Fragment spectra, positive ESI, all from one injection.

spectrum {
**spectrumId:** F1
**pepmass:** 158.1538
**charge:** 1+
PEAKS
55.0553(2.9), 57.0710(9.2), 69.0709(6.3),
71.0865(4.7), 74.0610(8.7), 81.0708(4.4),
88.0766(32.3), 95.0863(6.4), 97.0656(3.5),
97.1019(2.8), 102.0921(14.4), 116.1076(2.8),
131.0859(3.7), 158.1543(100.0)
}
Ion formula C9H20NO+; adduct and structure open. Estimated probability 1.00. Retention 8.5 min.
Peak assignments: 158.1543: C9H20NO+ precursor; 116.1076: C6H14NO+ loss of C3H6; 102.0921: C5H12NO+ loss of C4H8; 97.1019: C7H13+ loss of C2H7NO; 95.0863: C7H11+ loss of C2H9NO; 88.0766: C4H10NO+ loss of C5H10; 81.0708: C6H9+ loss of C3H11NO; 74.0610: C3H8NO+ loss of C6H12; 71.0865: C5H11+ loss of C4H9NO; 69.0709: C5H9+ loss of C4H11NO; 57.0710: C4H9+; 55.0553: C4H7+

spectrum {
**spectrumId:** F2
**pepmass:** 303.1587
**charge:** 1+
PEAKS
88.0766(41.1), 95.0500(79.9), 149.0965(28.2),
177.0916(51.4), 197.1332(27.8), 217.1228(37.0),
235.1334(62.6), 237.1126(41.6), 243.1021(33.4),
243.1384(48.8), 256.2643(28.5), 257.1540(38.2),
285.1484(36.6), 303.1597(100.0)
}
Ion formula C18H23O4+; adduct and structure open. Estimated probability 0.99. Retention 8.5 min.
Peak assignments: 303.1597: C18H23O4+ precursor; 257.1540: C17H21O2+ loss of CH2O2; 243.1384: C16H19O2+ loss of C2H4O2; 243.1021: C15H15O3+ loss of C3H8O; 237.1126: C13H17O4+ loss of C5H6; 235.1334: C14H19O3+ loss of C4H4O; 217.1228: C14H17O2+ loss of C4H6O2; 197.1332: C15H17+; 177.0916: C11H13O2+; 149.0965: C10H13O+; 95.0500: C6H7O+

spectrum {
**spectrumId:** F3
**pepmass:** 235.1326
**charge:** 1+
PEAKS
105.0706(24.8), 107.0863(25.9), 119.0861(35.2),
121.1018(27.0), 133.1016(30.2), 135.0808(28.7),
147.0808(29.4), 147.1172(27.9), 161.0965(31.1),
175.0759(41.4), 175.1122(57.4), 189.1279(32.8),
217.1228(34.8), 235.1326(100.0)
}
Ion formula C14H19O3+; adduct and structure open. Estimated probability 1.00. Retention 8.5 min.
Peak assignments: 235.1326: C14H19O3+ precursor; 217.1228: C14H17O2+ loss of H2O; 189.1279: C13H17O+ loss of CH2O2; 175.1122: C12H15O+ loss of C2H4O2; 175.0759: C11H11O2+ loss of C3H8O; 161.0965: C11H13O+ loss of C3H6O2; 147.1172: C11H15+ loss of C3H4O3; 147.0808: C10H11O+ loss of C4H8O2; 119.0861: C9H11+; 107.0863: C8H11+; 105.0706: C8H9+

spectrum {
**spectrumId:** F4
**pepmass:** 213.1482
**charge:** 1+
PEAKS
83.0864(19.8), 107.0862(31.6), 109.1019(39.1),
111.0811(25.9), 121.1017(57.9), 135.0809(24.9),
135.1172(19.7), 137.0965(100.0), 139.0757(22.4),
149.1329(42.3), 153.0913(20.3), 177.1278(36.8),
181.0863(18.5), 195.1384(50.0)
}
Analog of 5-Dodecanolide (CCCCCCCC1CCCC(=O)O1); mass difference +13.9793, +O -H2. Formula C12H20O3, [M+H]+. The link is tentative. Retention 8.5 min.
Peak assignments: 195.1384: C12H19O2+ loss of H2O; 177.1278: C12H17O+ loss of 2 H2O; 153.0913: C9H13O2+ loss of C3H8O; 139.0757: C8H11O2+ loss of C4H10O; 137.0965: C9H13O+ loss of C3H8O2; 135.1172: C10H15+ loss of C2H6O3; 111.0811: C7H11O+; 109.1019: C8H13+; 107.0862: C8H11+; 83.0864: C6H11+

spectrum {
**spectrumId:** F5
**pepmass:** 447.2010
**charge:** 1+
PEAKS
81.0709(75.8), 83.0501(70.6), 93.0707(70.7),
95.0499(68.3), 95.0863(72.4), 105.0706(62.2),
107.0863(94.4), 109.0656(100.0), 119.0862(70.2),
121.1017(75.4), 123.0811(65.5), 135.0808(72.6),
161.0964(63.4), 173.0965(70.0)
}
Ion formula C24H31O8+; adduct and structure open. Estimated probability 1.00. Retention 8.5 min.
Peak assignments: 173.0965: C12H13O+; 161.0964: C11H13O+; 119.0862: C9H11+; 109.0656: C7H9O+; 107.0863: C8H11+; 105.0706: C8H9+; 95.0863: C7H11+; 95.0499: C6H7O+; 93.0707: C7H9+; 83.0501: C5H7O+; 81.0709: C6H9+

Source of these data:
Listed for the study as a whole: Synechococcus, environmental samples
Acquired on: Q Exactive
Material: marine DOM
Method: Pos mode, MS2
Data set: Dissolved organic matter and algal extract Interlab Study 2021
Tags: Marine water, Phytoplankton
Repository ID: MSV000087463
